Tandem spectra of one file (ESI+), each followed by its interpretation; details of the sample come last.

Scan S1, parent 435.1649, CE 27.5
76.022=32.2;
79.055=13.0 C6H7+;
107.050=23.2 C7H7O+;
127.112=12.3 C8H15O+;
159.084=31.8;
160.087=22.3;
167.070=53.0 C9H11O3+;
179.049=15.6 C13H7O+;
181.049=100.0 C9H9O4+;
203.082=16.9;
233.081=61.9 C13H13O4+;
273.124=48.0;
288.146=24.5;
417.154=28.7 C22H25O8+ (loss of H2O)
Identity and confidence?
Ion C22H27O9+, likely [M+H]+ of C22H26O9; structure open. Likely class: Furanoid lignans.
Candidates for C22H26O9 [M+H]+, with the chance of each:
Ciwujiatone, COc1cc(C(=O)C2COC(c3cc(OC)c(O)c(OC)c3)C2CO)cc(OC)c1O (0.45)
none of these (0.55)

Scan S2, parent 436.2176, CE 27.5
69.034=36.8 C4H5O+;
85.029=91.8 C4H5O2+;
87.008=33.6 C3H3O3+;
93.070=83.9 C7H9+;
97.029=34.2 C5H5O2+;
105.019=35.6 C3H5O4+;
107.086=99.7 C8H11+;
127.039=67.0 C6H7O3+;
135.117=100.0 C10H15+;
137.060=36.5 C8H9O2+;
145.050=38.2 C6H9O4+;
171.138=36.4 C10H19O2+;
319.028=45.2;
347.022=42.2
What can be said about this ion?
Ion C19H34NO10+, likely [M+NH4]+ of C19H30O10; structure open.
Candidates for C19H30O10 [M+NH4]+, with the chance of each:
CC(C)C1=CC(OC2OC(COC(=O)CC(=O)O)C(O)C(O)C2O)C(C)(O)CC1 (0.10)
CC(C)C1=C(OC2OC(COC(=O)CC(=O)O)C(O)C(O)C2O)CC(C)(O)CC1 (0.04)
none of these (0.86)

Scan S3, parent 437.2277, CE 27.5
72.045=34.8 C3H6NO+;
92.050=11.5 C6H6N+;
118.065=38.9 C8H8N+;
136.062=11.6;
230.154=100.0 C15H20NO+;
248.164=15.0 C15H22NO2+;
274.180=15.3 C17H24NO2+;
319.202=20.1 C18H27N2O3+;
345.181=26.9 C19H25N2O4+ (loss of C3H8O3);
375.228=54.6 C21H31N2O4+ (loss of CH2O3);
393.238=34.6 C21H33N2O5+ (loss of CO2);
419.217=75.1 C22H31N2O6+ (loss of H2O);
420.203=11.8 C22H30NO7+ (loss of NH3);
437.229=32.2 C22H33N2O7+ precursor
Best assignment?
Ion formula probably C22H33N2O7+.

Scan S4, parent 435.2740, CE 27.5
55.055=22.7 C4H7+;
67.055=31.7 C5H7+;
69.071=22.4 C5H9+;
79.055=16.4 C6H7+;
81.070=44.3 C6H9+;
83.086=20.2 C6H11+;
91.055=28.0 C7H7+;
93.070=24.5 C7H9+;
95.086=23.4 C7H11+;
105.070=16.6 C8H9+;
119.049=25.7 C8H7O+;
119.085=17.3 C9H11+;
121.101=15.5 C9H13+;
147.044=100.0 C9H7O2+
Which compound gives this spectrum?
Ion C25H39O6+, likely [M+H]+ of C25H38O6; structure open.

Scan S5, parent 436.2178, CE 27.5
79.055=7.4 C6H7+;
85.029=14.4 C4H5O2+;
91.055=6.4 C7H7+;
93.070=44.4 C7H9+;
95.086=36.3 C7H11+;
105.070=6.1 C8H9+;
119.086=4.9 C9H11+;
121.101=100.0 C9H13+;
123.081=10.8 C8H11O+;
147.117=5.1 C11H15+;
169.086=66.9 C9H13O3+;
175.112=6.6 C12H15O+;
221.117=6.1 C13H17O3+;
239.128=29.8 C13H19O4+
Identity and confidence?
Ion C19H34NO10+, likely [M+NH4]+ of C19H30O10; structure open.

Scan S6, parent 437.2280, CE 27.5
72.045=35.1 C3H6NO+;
92.050=9.4 C6H6N+;
118.065=41.2 C8H8N+;
136.062=22.7;
230.154=100.0 C15H20NO+;
248.165=15.9 C15H22NO2+;
274.180=14.2 C17H24NO2+;
319.202=22.2 C18H27N2O3+;
345.181=24.9 C19H25N2O4+ (loss of C3H8O3);
375.228=43.9 C21H31N2O4+ (loss of CH2O3);
393.238=32.5 C21H33N2O5+ (loss of CO2);
419.218=79.0 C22H31N2O6+ (loss of H2O);
420.199=12.0;
437.228=31.7 C22H33N2O7+ precursor
What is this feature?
Ion formula probably C22H33N2O7+.

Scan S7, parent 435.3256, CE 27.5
95.086=31.2 C7H11+;
105.070=33.0 C8H9+;
107.086=40.9 C8H11+;
119.086=47.8 C9H11+;
121.101=29.7 C9H13+;
133.101=26.5 C10H13+;
145.101=28.8 C11H13+;
147.117=21.2 C11H15+;
161.133=26.4 C12H17+;
175.148=26.0 C13H19+;
189.164=22.6 C14H21+;
201.164=26.2 C15H21+;
389.320=21.5 C29H41+ (loss of CH2O2);
435.326=100.0 C30H43O2+ precursor
Identity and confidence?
The ion is C30H43O2+. Likely class: Prenol lipids.

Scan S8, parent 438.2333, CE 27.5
69.071=11.2 C5H9+;
71.086=43.4 C5H11+;
81.071=8.8 C6H9+;
85.029=17.2 C4H5O2+;
87.008=8.9 C3H3O3+;
95.086=15.5 C7H11+;
99.081=100.0 C6H11O+;
105.070=9.2 C8H9+;
107.086=8.8 C8H11+;
119.086=14.0 C9H11+;
127.039=11.5 C6H7O3+;
129.128=9.8 C8H17O+;
133.101=8.5 C10H13+;
173.154=56.1 C10H21O2+
Identity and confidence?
Ion C19H36NO10+, likely [M+NH4]+ of C19H32O10; structure open.

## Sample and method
Organism listed for the study: Sesbania cannabina
Mass spectrometer: Q Exactive
Data set: Reference metabolome of Sesbania cannabina, several tissues, redundant spectra removed
